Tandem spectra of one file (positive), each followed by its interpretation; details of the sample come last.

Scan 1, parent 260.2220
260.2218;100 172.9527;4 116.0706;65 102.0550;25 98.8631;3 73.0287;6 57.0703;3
Likely formula C14H29NO3 ([M+H]+, ion C14H30NO3+). (p = 0.89). Observed at 4.4 min.
Peak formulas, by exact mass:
m/z 57.0703 C4H9+
m/z 73.0287 C3H5O2+
m/z 102.0550 C4H8NO2+
m/z 116.0706 C5H10NO2+
m/z 260.2218 C14H30NO3+ (precursor)

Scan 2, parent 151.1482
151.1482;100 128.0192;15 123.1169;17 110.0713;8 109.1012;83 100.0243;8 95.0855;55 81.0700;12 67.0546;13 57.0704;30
The ion is C11H19+. (p = 1.00). Observed at 4.8 min.
Peak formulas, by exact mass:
m/z 57.0704 C4H9+ (loss of C7H10)
m/z 67.0546 C5H7+ (loss of C6H12)
m/z 81.0700 C6H9+ (loss of C5H10)
m/z 95.0855 C7H11+ (loss of C4H8)
m/z 109.1012 C8H13+ (loss of C3H6)
m/z 123.1169 C9H15+ (loss of C2H4)
m/z 151.1482 C11H19+ (precursor)

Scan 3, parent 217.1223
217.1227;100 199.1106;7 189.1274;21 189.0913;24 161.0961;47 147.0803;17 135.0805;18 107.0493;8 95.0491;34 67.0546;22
The ion is C14H17O2+. (p = 0.99). Observed at 5.5 min.
Peak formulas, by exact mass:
m/z 67.0546 C5H7+
m/z 95.0491 C6H7O+
m/z 107.0493 C7H7O+
m/z 135.0805 C9H11O+ (loss of C5H6O)
m/z 147.0803 C10H11O+ (loss of C4H6O)
m/z 161.0961 C11H13O+ (loss of C3H4O)
m/z 189.0913 C12H13O2+ (loss of C2H4)
m/z 189.1274 C13H17O+ (loss of CO)
m/z 199.1106 C14H15O+ (loss of H2O)
m/z 217.1227 C14H17O2+ (precursor)

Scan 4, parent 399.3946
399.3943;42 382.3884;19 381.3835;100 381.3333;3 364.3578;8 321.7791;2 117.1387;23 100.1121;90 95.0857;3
Likely formula C24H50N2O2 ([M+H]+, ion C24H51N2O2+). Likely class: Fatty Acyls. (p = 0.99). Observed at 5.5 min.
Peak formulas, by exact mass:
m/z 100.1121 C6H14N+
m/z 117.1387 C6H17N2+
m/z 364.3578 C24H46NO+ (loss of H2O + NH3)
m/z 381.3835 C24H49N2O+ (loss of H2O)
m/z 399.3943 C24H51N2O2+ (precursor)
Structure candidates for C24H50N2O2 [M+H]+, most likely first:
N-(6-aminohexyl)-12-hydroxyoctadecanamide, CCCCCCC(O)CCCCCCCCCCC(=O)NCCCCCCN (30%)
CCCCCCCCCCCCCCCC(O)CC(=O)NCCCCCCN (in silico) (4%)
CCCCCCCCC(O)CCCCCCCCC(=O)NCCCCCCN (in silico) (3%)
none of these (63%)

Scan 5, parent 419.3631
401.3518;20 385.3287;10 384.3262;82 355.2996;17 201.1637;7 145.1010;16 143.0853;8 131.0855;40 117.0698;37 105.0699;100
Likely formula C26H46N2O2 ([M+H]+, ion C26H47N2O2+). (p = 0.85). Observed at 5.5 min.
Peak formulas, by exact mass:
m/z 105.0699 C8H9+
m/z 117.0698 C9H9+
m/z 131.0855 C10H11+
m/z 143.0853 C11H11+
m/z 145.1010 C11H13+
m/z 201.1637 C15H21+
m/z 355.2996 C25H39O+ (loss of CH8N2O)
m/z 384.3262 C26H42NO+ (loss of H2O + NH3)
m/z 401.3518 C26H45N2O+ (loss of H2O)

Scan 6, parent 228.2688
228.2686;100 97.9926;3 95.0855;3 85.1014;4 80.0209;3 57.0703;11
The ion is C15H34N+. Likely class: Organonitrogen compounds. (p = 1.00). Observed at 6.0 min.
Peak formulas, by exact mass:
m/z 57.0703 C4H9+
m/z 85.1014 C6H13+
m/z 228.2686 C15H34N+ (precursor)

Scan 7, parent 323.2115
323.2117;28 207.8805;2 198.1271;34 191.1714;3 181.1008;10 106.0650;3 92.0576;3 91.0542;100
Likely formula C21H26N2O ([M+H]+, ion C21H27N2O+). Likely class: Benzene and substituted derivatives. (p = 0.99). Observed at 6.4 min.
Peak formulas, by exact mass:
m/z 91.0542 C7H7+
m/z 181.1008 C14H13+
m/z 198.1271 C14H16N+
m/z 323.2117 C21H27N2O+ (precursor)
Structure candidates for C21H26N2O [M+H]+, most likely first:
3-Cyclohexyl-1,1-dibenzylurea, O=C(NC1CCCCC1)N(Cc1ccccc1)Cc1ccccc1 (35%)
none of these (65%)

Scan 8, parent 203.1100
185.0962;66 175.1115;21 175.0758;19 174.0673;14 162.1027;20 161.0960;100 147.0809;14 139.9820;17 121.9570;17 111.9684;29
Unassigned. Observed at 6.5 min.

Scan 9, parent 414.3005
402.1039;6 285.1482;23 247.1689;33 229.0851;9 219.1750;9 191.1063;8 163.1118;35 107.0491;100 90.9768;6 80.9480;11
Likely formula C26H36O3 ([M+NH4]+, ion C26H40NO3+). (p = 0.89). Observed at 7.9 min.
Peak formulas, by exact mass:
m/z 107.0491 C7H7O+
m/z 163.1118 C11H15O+
m/z 191.1063 C12H15O2+
m/z 219.1750 C15H23O+
m/z 229.0851 C14H13O3+
m/z 247.1689 C16H23O2+
m/z 285.1482 C18H21O3+

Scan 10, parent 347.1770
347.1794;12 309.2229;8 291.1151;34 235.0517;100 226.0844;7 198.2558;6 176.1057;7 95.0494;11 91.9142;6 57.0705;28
Likely formula C20H27O3P ([M+H]+, ion C20H28O3P+). Likely class: Benzene and substituted derivatives. (p = 0.97). Observed at 9.1 min.
Peak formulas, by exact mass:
m/z 57.0705 C4H9+
m/z 235.0517 C12H12O3P+
m/z 291.1151 C16H20O3P+ (loss of C4H8)
m/z 347.1794 C20H28O3P+ (precursor)
Structure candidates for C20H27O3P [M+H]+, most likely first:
CC(C)(C)c1ccc(O[PH](=O)Oc2ccc(C(C)(C)C)cc2)cc1 (in silico) (11%)
bis(4-butan-2-ylphenyl) hydrogen phosphite, CCC(C)c1ccc(OP(O)Oc2ccc(C(C)CC)cc2)cc1 (6%)
bis(3-tert-butylphenyl) hydrogen phosphite, CC(C)(C)c1cccc(OP(O)Oc2cccc(C(C)(C)C)c2)c1 (4%)
CC(C)(C)c1ccccc1O[PH](=O)Oc1ccccc1C(C)(C)C (in silico) (3%)
(4-tert-butylphenoxy)-(4-tert-butylphenyl)phosphinic acid, CC(C)(C)c1ccc(OP(=O)(O)c2ccc(C(C)(C)C)cc2)cc1 (3%)
none of these (73%)

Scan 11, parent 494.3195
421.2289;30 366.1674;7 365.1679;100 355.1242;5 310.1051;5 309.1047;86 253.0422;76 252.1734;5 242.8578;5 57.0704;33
Unknown. Observed at 9.5 min.

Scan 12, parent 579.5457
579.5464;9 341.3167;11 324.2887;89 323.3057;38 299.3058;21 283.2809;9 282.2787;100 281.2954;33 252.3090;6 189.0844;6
Likely formula C36H70N2O3 ([M+H]+, ion C36H71N2O3+). Likely class: Fatty Acyls. (p = 0.96). Observed at 9.8 min.
Peak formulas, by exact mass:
m/z 281.2954 C18H37N2+
m/z 282.2787 C18H36NO+
m/z 299.3058 C18H39N2O+
m/z 323.3057 C20H39N2O+
m/z 324.2887 C20H38NO2+
m/z 341.3167 C20H41N2O2+
m/z 579.5464 C36H71N2O3+ (precursor)
Structure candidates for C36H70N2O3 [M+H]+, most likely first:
CCCCCCCCCCCCCCCC(=O)NCCN(C(C)=O)C(=O)CCCCCCCCCCCCCCC (in silico) (22%)
none of these (78%)

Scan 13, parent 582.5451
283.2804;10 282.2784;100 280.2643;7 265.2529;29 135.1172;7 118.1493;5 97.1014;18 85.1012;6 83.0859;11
The ion is C36H72NO4+. Likely class: Fatty Acyls. (p = 1.00). Observed at 9.9 min.
Peak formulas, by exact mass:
m/z 83.0859 C6H11+
m/z 85.1012 C6H13+
m/z 97.1014 C7H13+
m/z 135.1172 C10H15+
m/z 265.2529 C18H33O+
m/z 280.2643 C18H34NO+
m/z 282.2784 C18H36NO+

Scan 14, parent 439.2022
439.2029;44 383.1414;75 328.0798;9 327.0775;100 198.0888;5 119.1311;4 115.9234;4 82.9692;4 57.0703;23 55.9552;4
Likely formula C26H31O4P ([M+H]+, ion C26H32O4P+). (p = 0.97). Observed at 10.6 min.
Peak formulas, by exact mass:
m/z 57.0703 C4H9+
m/z 327.0775 C18H16O4P+
m/z 383.1414 C22H24O4P+ (loss of C4H8)
m/z 439.2029 C26H32O4P+ (precursor)
Structure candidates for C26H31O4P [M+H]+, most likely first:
bis(4-tert-butylphenyl) phenyl phosphate, CC(C)(C)c1ccc(OP(=O)(Oc2ccccc2)Oc2ccc(C(C)(C)C)cc2)cc1 (16%)
bis(2-tert-butylphenyl) phenyl phosphate, CC(C)(C)c1ccccc1OP(=O)(Oc1ccccc1)Oc1ccccc1C(C)(C)C (15%)
(2,4-ditert-butylphenyl) diphenyl phosphate, CC(C)(C)c1ccc(OP(=O)(Oc2ccccc2)Oc2ccccc2)c(C(C)(C)C)c1 (5%)
bis(3-tert-butylphenyl) phenyl phosphate, CC(C)(C)c1cccc(OP(=O)(Oc2ccccc2)Oc2cccc(C(C)(C)C)c2)c1 (3%)
none of these (61%)

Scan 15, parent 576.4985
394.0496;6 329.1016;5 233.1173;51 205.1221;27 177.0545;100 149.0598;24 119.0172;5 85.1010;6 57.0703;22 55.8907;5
Likely formula C36H62O4 ([M+NH4]+, ion C36H66NO4+). (p = 0.93). Observed at 10.8 min.
Peak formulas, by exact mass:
m/z 57.0703 C4H9+
m/z 85.1010 C6H13+
m/z 149.0598 C9H9O2+
m/z 177.0545 C10H9O3+
m/z 205.1221 C13H17O2+
m/z 233.1173 C14H17O3+

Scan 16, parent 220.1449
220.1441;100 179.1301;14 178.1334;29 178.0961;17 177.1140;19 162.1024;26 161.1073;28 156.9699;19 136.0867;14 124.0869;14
Likely formula C12H17N3O ([M+H]+, ion C12H18N3O+). (p = 0.79). Observed at 11.8 min.
Peak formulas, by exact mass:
m/z 124.0869 C6H10N3+ (loss of C6H8O)
m/z 136.0867 C7H10N3+ (loss of C5H8O)
m/z 161.1073 C10H13N2+ (loss of C2H5NO)
m/z 162.1024 C9H12N3+ (loss of C3H6O)
m/z 178.1334 C10H16N3+ (loss of C2H2O)
m/z 179.1301 C11H17NO+•
m/z 220.1441 C12H18N3O+ (precursor)

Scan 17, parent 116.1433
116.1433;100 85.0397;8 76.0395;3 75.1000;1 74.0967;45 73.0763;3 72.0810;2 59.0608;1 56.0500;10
Likely formula C7H17N ([M+H]+, ion C7H18N+). Likely class: Organonitrogen compounds. (p = 0.96). Observed at 11.8 min.
Peak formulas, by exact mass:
m/z 72.0810 C4H10N+ (loss of C3H8)
m/z 74.0967 C4H12N+ (loss of C3H6)
m/z 116.1433 C7H18N+ (precursor)
Structure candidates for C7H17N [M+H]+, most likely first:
N-methyl-N-propan-2-ylpropan-2-amine, CC(C)N(C)C(C)C (10%)
none of these (90%)

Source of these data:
MS platform: Q Exactive
Sample: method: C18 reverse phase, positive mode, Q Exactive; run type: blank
Project: ONR Primary - Stool
Accession: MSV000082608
